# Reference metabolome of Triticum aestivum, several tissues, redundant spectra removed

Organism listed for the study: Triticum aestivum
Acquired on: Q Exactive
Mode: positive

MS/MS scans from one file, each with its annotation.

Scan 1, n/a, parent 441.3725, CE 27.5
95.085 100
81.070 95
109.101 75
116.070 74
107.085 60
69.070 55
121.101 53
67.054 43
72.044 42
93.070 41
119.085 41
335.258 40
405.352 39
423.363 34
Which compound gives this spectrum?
C30H49O2+; most likely C30H48O2 as [M+H]+. No structure assigned.
Peak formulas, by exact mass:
405.352: C30H45+
121.101: C9H13+
119.085: C9H11+
109.101: C8H13+
107.085: C8H11+
95.085: C7H11+
93.070: C7H9+
81.070: C6H9+
69.070: C5H9+
67.054: C5H7+

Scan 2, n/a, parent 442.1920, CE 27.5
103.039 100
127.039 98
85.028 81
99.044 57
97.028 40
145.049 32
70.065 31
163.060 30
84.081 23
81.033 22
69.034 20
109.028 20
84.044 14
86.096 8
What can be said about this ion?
Ion formula C17H32NO12+; adduct and structure open.
Peak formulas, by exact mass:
163.060: C6H11O5+
145.049: C6H9O4+
127.039: C6H7O3+
109.028: C6H5O2+
103.039: C4H7O3+
99.044: C5H7O2+
97.028: C5H5O2+
85.028: C4H5O2+
81.033: C5H5O+
69.034: C4H5O+

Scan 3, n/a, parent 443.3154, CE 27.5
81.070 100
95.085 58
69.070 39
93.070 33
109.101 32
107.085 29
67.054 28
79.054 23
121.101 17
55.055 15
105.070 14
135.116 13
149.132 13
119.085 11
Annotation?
Ion formula C28H43O4+; adduct and structure open.
Peak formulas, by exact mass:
149.132: C11H17+
135.116: C10H15+
121.101: C9H13+
119.085: C9H11+
109.101: C8H13+
107.085: C8H11+
105.070: C8H9+
95.085: C7H11+
93.070: C7H9+
81.070: C6H9+
79.054: C6H7+
69.070: C5H9+
67.054: C5H7+
55.055: C4H7+

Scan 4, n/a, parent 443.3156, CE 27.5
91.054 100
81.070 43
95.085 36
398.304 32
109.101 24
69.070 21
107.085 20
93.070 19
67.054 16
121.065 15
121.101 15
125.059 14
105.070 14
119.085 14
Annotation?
Ion formula C28H43O4+; adduct and structure open.
Peak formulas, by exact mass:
125.059: C7H9O2+
121.101: C9H13+
121.065: C8H9O+
119.085: C9H11+
109.101: C8H13+
107.085: C8H11+
105.070: C8H9+
95.085: C7H11+
93.070: C7H9+
91.054: C7H7+
81.070: C6H9+
69.070: C5H9+
67.054: C5H7+

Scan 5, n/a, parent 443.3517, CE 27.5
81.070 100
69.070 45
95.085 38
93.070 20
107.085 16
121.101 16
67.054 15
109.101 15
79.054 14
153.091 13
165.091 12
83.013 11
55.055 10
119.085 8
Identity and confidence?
Ion formula C29H47O3+; adduct and structure open.
Peak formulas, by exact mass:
165.091: C10H13O2+
153.091: C9H13O2+
121.101: C9H13+
119.085: C9H11+
109.101: C8H13+
107.085: C8H11+
95.085: C7H11+
93.070: C7H9+
83.013: C4H3O2+
81.070: C6H9+
79.054: C6H7+
69.070: C5H9+
67.054: C5H7+
55.055: C4H7+

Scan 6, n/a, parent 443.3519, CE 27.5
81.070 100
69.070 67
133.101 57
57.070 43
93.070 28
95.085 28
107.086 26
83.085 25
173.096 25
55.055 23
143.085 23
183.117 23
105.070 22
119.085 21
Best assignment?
No confident match or formula.

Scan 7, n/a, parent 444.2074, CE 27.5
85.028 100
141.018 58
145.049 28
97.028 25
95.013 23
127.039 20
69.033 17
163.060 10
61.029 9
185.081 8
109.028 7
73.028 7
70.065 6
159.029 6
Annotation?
C17H34NO12+; most likely C17H30O12 as [M+NH4]+. No structure assigned. Likely class: Fatty Acyls.
Peak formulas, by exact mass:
185.081: C9H13O4+
163.060: C6H11O5+
159.029: C6H7O5+
145.049: C6H9O4+
141.018: C6H5O4+
127.039: C6H7O3+
109.028: C6H5O2+
97.028: C5H5O2+
95.013: C5H3O2+
85.028: C4H5O2+
73.028: C3H5O2+
69.033: C4H5O+
61.029: C2H5O2+

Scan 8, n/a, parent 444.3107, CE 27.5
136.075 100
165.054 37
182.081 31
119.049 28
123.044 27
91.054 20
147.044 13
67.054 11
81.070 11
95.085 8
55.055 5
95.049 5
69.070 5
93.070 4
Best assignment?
FA 18:2 amide of tyrosine, C27H41NO4, [M+H]+ (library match). The chain is known only by its carbons and double bonds.
Peak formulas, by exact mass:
182.081: C9H12NO3+
165.054: C9H9O3+
147.044: C9H7O2+
136.075: C8H10NO+
123.044: C7H7O2+
119.049: C8H7O+
95.085: C7H11+
95.049: C6H7O+
93.070: C7H9+
91.054: C7H7+
81.070: C6H9+
69.070: C5H9+
67.054: C5H7+
55.055: C4H7+

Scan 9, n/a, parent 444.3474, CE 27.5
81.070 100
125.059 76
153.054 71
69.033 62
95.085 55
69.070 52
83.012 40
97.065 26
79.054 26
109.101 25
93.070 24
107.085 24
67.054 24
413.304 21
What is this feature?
Tentative composition C28H46NO3+.
Peak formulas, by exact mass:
413.304: C27H41O3+
153.054: C8H9O3+
125.059: C7H9O2+
109.101: C8H13+
107.085: C8H11+
97.065: C6H9O+
95.085: C7H11+
93.070: C7H9+
83.012: C4H3O2+
81.070: C6H9+
79.054: C6H7+
69.070: C5H9+
69.033: C4H5O+
67.054: C5H7+

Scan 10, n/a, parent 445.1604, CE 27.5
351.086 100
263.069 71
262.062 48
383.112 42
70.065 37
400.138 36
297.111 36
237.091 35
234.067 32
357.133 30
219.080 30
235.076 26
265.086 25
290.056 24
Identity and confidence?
Formula only (level 4): C22H24N2O8, [M+H]+.
Peak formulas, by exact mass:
400.138: C21H22NO7+
383.112: C21H19O7+
357.133: C20H21O6+
351.086: C20H15O6+
297.111: C18H17O4+
265.086: C17H13O3+
263.069: C17H11O3+
262.062: C17H10O3+•
237.091: C16H13O2+
235.076: C16H11O2+
234.067: C16H10O2+•
219.080: C16H11O+
70.065: C4H8N+

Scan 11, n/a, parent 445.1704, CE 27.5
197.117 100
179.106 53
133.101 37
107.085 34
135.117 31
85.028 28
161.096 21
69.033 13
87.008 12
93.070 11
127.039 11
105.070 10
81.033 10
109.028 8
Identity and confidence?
C20H29O11+; most likely C20H28O11 as [M+H]+. No structure assigned.
Peak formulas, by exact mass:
197.117: C11H17O3+
179.106: C11H15O2+
161.096: C11H13O+
135.117: C10H15+
133.101: C10H13+
127.039: C6H7O3+
109.028: C6H5O2+
107.085: C8H11+
105.070: C8H9+
93.070: C7H9+
87.008: C3H3O3+
85.028: C4H5O2+
81.033: C5H5O+
69.033: C4H5O+
Candidates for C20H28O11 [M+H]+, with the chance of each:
0.11 CC1(C)CC(OC2OC(COC(=O)CC(=O)O)C(O)C(O)C2O)CC2(C)OC(=O)C=C12 (in silico)
0.89 other

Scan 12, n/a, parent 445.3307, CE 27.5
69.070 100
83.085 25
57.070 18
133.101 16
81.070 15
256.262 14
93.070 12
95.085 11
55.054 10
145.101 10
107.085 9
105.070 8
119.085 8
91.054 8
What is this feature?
Ion formula C28H45O4+; adduct and structure open.
Peak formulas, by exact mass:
145.101: C11H13+
133.101: C10H13+
119.085: C9H11+
107.085: C8H11+
105.070: C8H9+
95.085: C7H11+
93.070: C7H9+
91.054: C7H7+
83.085: C6H11+
81.070: C6H9+
69.070: C5H9+
57.070: C4H9+
55.054: C4H7+

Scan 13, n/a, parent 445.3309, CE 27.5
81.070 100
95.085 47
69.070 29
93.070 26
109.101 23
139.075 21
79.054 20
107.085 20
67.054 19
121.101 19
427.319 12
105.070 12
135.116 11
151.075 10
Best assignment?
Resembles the [M+H]+ spectrum of Ergosterol peroxide (CC(C)C(C)C=CC(C)C1CCC2C1(C)CCC1C23C=CC2(CC(O)CCC12C)OO3, m/z 429.3363); the precursor differs by +O. (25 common, 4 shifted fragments) Formula C28H44O4, [M+H]+. The link is tentative.
Peak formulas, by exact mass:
151.075: C9H11O2+
135.116: C10H15+
121.101: C9H13+
109.101: C8H13+
107.085: C8H11+
105.070: C8H9+
95.085: C7H11+
93.070: C7H9+
81.070: C6H9+
79.054: C6H7+
69.070: C5H9+
67.054: C5H7+

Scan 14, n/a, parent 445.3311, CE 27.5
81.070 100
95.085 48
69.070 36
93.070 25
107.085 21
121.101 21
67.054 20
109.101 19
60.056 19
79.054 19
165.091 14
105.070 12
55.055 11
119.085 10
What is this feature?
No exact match. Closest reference: Ergosterol peroxide, CC(C)C(C)C=CC(C)C1CCC2C1(C)CCC1C23C=CC2(CC(O)CCC12C)OO3 ([M+H]+ 429.3363), shifted by +15.9949 (+O). (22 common, 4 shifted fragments) Likely C28H44O4, observed as [M+H]+. Treat the relationship as a lead only.
Peak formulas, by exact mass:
121.101: C9H13+
119.085: C9H11+
109.101: C8H13+
107.085: C8H11+
105.070: C8H9+
95.085: C7H11+
93.070: C7H9+
81.070: C6H9+
79.054: C6H7+
69.070: C5H9+
67.054: C5H7+
55.055: C4H7+

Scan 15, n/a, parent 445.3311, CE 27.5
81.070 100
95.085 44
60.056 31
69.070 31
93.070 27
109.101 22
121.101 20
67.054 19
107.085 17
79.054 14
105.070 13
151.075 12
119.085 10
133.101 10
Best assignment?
Ion formula C28H45O4+; adduct and structure open.
Peak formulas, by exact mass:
151.075: C9H11O2+
133.101: C10H13+
121.101: C9H13+
119.085: C9H11+
109.101: C8H13+
107.085: C8H11+
105.070: C8H9+
95.085: C7H11+
93.070: C7H9+
81.070: C6H9+
79.054: C6H7+
69.070: C5H9+
67.054: C5H7+

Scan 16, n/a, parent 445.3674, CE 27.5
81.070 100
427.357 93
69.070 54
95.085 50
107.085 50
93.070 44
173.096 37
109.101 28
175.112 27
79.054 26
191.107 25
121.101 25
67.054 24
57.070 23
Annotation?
Ion formula C29H49O3+; adduct and structure open.
Peak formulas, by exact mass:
427.357: C29H47O2+
191.107: C12H15O2+
175.112: C12H15O+
173.096: C12H13O+
121.101: C9H13+
109.101: C8H13+
107.085: C8H11+
95.085: C7H11+
93.070: C7H9+
81.070: C6H9+
79.054: C6H7+
69.070: C5H9+
67.054: C5H7+
57.070: C4H9+

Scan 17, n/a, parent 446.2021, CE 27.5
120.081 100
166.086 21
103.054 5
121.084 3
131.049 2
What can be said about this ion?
Precursor ion composition C20H32NO10+; no structure assigned.
Peak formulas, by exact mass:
166.086: C9H12NO2+
103.054: C8H7+

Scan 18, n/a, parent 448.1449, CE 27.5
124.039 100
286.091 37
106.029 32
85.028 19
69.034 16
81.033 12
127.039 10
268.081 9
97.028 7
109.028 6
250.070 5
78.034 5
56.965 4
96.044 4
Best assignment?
Ion formula C18H26NO12+; adduct and structure open.
Peak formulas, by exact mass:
286.091: C12H16NO7+
268.081: C12H14NO6+
250.070: C12H12NO5+
127.039: C6H7O3+
124.039: C6H6NO2+
109.028: C6H5O2+
106.029: C6H4NO+
97.028: C5H5O2+
85.028: C4H5O2+
81.033: C5H5O+
78.034: C5H4N+
69.034: C4H5O+

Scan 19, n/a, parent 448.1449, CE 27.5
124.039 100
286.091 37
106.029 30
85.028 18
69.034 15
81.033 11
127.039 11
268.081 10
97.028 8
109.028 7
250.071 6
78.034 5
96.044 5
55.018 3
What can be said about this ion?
Ion formula C18H26NO12+; adduct and structure open.
Peak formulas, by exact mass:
286.091: C12H16NO7+
268.081: C12H14NO6+
250.071: C12H12NO5+
127.039: C6H7O3+
124.039: C6H6NO2+
109.028: C6H5O2+
106.029: C6H4NO+
97.028: C5H5O2+
96.044: C5H6NO+
85.028: C4H5O2+
81.033: C5H5O+
78.034: C5H4N+
69.034: C4H5O+

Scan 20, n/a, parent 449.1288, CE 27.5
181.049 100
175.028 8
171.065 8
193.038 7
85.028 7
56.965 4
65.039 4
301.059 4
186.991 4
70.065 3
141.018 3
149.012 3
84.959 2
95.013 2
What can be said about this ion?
C18H25O13+; most likely C18H24O13 as [M+H]+. No structure assigned.
Peak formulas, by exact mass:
181.049: C9H9O4+
171.065: C8H11O4+
85.028: C4H5O2+
65.039: C5H5+
Candidates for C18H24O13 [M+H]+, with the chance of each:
0.12 COc1cc(C(=O)OCC(O)CO)cc(OC)c1OC1OC(C(=O)O)C(O)C(O)C1O (in silico)
0.11 COc1cc(C(=O)OCC(O)COC2OC(C(=O)O)C(O)C(O)C2O)cc(OC)c1O
0.77 other

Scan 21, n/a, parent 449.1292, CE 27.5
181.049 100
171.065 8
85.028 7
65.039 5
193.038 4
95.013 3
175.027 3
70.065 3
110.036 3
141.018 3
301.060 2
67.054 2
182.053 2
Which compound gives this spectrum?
C18H25O13+; most likely C18H24O13 as [M+H]+. No structure assigned.
Peak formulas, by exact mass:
181.049: C9H9O4+
171.065: C8H11O4+
85.028: C4H5O2+
65.039: C5H5+
Candidates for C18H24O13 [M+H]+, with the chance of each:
0.12 COc1cc(C(=O)OCC(O)CO)cc(OC)c1OC1OC(C(=O)O)C(O)C(O)C1O (in silico)
0.11 COc1cc(C(=O)OCC(O)COC2OC(C(=O)O)C(O)C(O)C2O)cc(OC)c1O
0.77 other

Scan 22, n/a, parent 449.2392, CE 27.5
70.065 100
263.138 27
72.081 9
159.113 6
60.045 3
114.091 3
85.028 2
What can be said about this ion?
C22H33N4O6+; most likely C22H32N4O6 as [M+H]+. No structure assigned.
Peak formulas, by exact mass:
263.138: C14H19N2O3+
159.113: C7H15N2O2+
72.081: C4H10N+
70.065: C4H8N+
Candidates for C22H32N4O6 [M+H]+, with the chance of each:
0.21 CC(C)C(NC(=O)C(N)CO)C(=O)N1CCCC1C(=O)NC(Cc1ccccc1)C(=O)O (in silico)
0.79 other

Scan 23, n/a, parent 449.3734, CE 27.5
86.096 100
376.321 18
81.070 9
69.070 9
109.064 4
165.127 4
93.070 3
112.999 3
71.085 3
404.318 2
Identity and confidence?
Ion formula C27H49N2O3+; adduct and structure open.
Peak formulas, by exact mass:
376.321: C24H42NO2+
109.064: C7H9O+
86.096: C5H12N+
81.070: C6H9+
69.070: C5H9+

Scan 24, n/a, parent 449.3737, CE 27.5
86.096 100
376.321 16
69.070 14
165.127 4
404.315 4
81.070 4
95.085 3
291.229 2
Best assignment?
Ion formula C27H49N2O3+; adduct and structure open.
Peak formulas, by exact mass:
404.315: C25H42NO3+
376.321: C24H42NO2+
165.127: C11H17O+
86.096: C5H12N+
81.070: C6H9+
69.070: C5H9+

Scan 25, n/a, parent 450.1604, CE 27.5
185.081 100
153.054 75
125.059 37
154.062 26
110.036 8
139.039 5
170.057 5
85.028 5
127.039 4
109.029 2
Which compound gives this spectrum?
C18H28NO12+ fits the precursor and fragments; [M+NH4]+ of C18H24O12. Structure not assigned.
Peak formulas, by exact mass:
185.081: C9H13O4+
154.062: C8H10O3+•
153.054: C8H9O3+
139.039: C7H7O3+
125.059: C7H9O2+
85.028: C4H5O2+

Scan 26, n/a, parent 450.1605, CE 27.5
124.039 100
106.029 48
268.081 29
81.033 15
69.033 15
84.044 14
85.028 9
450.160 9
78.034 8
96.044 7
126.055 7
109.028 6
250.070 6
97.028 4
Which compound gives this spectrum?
C18H28NO12+; most likely C18H27NO12 as [M+H]+. No structure assigned. Likely class: Fatty Acyls.
Peak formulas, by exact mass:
450.160: C18H28NO12+ precursor
268.081: C12H14NO6+
126.055: C6H8NO2+
124.039: C6H6NO2+
109.028: C6H5O2+
106.029: C6H4NO+
97.028: C5H5O2+
96.044: C5H6NO+
85.028: C4H5O2+
84.044: C4H6NO+
81.033: C5H5O+
78.034: C5H4N+
69.033: C4H5O+
Candidates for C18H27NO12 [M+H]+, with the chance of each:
0.10 O=C(OCC1OC(OCC(O)C(O)C(O)C(O)CO)C(O)C(O)C1O)c1cccnc1 (in silico)
0.08 O=C(OCC1OC(OC(C(O)CO)C(O)C(O)CO)C(O)C(O)C1O)c1cccnc1 (in silico)
0.82 other

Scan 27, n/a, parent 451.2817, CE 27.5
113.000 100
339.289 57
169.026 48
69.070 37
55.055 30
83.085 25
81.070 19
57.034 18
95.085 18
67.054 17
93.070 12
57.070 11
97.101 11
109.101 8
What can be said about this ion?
C22H44O7P+; most likely C22H43O7P as [M+H]+. No structure assigned. Likely class: Glycerophospholipids.
Peak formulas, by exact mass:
339.289: C21H39O3+
169.026: C4H10O5P+
113.000: CH6O4P+
109.101: C8H13+
97.101: C7H13+
95.085: C7H11+
93.070: C7H9+
83.085: C6H11+
81.070: C6H9+
69.070: C5H9+
67.054: C5H7+
57.070: C4H9+
57.034: C3H5O+
55.055: C4H7+
Candidates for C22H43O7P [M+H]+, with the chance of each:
0.50 CCCCCCCCC=CCCCCCCCC(=O)OCC(O)COP(=O)(O)OC
0.07 CCCCCCCCC=CCCCCCCCC(=O)OC(CO)COP(=O)(O)OC
0.43 other

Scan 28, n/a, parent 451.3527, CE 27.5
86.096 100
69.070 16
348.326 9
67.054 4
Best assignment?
C26H47N2O4+; most likely C26H46N2O4 as [M+H]+. No structure assigned.
Peak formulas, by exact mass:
348.326: C23H42NO+
86.096: C5H12N+
69.070: C5H9+

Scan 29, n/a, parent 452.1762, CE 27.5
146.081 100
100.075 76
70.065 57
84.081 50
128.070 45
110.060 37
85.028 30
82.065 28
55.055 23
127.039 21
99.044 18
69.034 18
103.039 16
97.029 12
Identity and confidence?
Tentative composition C18H30NO12+.
Peak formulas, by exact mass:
146.081: C6H12NO3+
128.070: C6H10NO2+
127.039: C6H7O3+
110.060: C6H8NO+
103.039: C4H7O3+
100.075: C5H10NO+
99.044: C5H7O2+
97.029: C5H5O2+
85.028: C4H5O2+
84.081: C5H10N+
82.065: C5H8N+
70.065: C4H8N+
69.034: C4H5O+
55.055: C4H7+

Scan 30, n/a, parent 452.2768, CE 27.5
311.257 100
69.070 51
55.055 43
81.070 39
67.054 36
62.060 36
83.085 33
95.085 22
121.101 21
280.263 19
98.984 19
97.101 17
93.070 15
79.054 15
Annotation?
Lipid: LPE 16:1 (C21H42NO7P, [M+H]+). The chain is known only by its carbons and double bonds.
Peak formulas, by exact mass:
311.257: C19H35O3+
280.263: C18H34NO+
121.101: C9H13+
98.984: H4O4P+
97.101: C7H13+
95.085: C7H11+
93.070: C7H9+
83.085: C6H11+
81.070: C6H9+
79.054: C6H7+
69.070: C5H9+
67.054: C5H7+
62.060: C2H8NO+
55.055: C4H7+

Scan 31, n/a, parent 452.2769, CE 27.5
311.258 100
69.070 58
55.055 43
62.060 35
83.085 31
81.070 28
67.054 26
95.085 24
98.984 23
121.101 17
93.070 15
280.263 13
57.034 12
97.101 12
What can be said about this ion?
LPE 16:1, C21H42NO7P, [M+H]+; lysophosphatidylethanolamine by its class-specific fragments.
Peak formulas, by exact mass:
311.258: C19H35O3+
280.263: C18H34NO+
121.101: C9H13+
98.984: H4O4P+
97.101: C7H13+
95.085: C7H11+
93.070: C7H9+
83.085: C6H11+
81.070: C6H9+
69.070: C5H9+
67.054: C5H7+
62.060: C2H8NO+
57.034: C3H5O+
55.055: C4H7+

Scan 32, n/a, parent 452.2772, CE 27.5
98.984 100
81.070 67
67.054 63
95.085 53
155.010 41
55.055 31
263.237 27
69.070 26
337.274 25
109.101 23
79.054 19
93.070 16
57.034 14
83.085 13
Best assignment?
Ion formula C21H43NO7P+; adduct and structure open. Likely class: Glycerophospholipids.
Peak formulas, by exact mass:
263.237: C18H31O+
155.010: C3H8O5P+
109.101: C8H13+
98.984: H4O4P+
95.085: C7H11+
93.070: C7H9+
83.085: C6H11+
81.070: C6H9+
79.054: C6H7+
69.070: C5H9+
67.054: C5H7+
57.034: C3H5O+
55.055: C4H7+

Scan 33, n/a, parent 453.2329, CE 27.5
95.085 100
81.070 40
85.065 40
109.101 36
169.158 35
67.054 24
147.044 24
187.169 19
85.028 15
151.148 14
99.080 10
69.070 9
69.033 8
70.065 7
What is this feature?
Formula only (level 4): C20H36O11, [M+H]+.
Peak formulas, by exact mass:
187.169: C11H23O2+
169.158: C11H21O+
151.148: C11H19+
147.044: C9H7O2+
109.101: C8H13+
99.080: C6H11O+
95.085: C7H11+
85.065: C5H9O+
85.028: C4H5O2+
81.070: C6H9+
69.070: C5H9+
69.033: C4H5O+
67.054: C5H7+
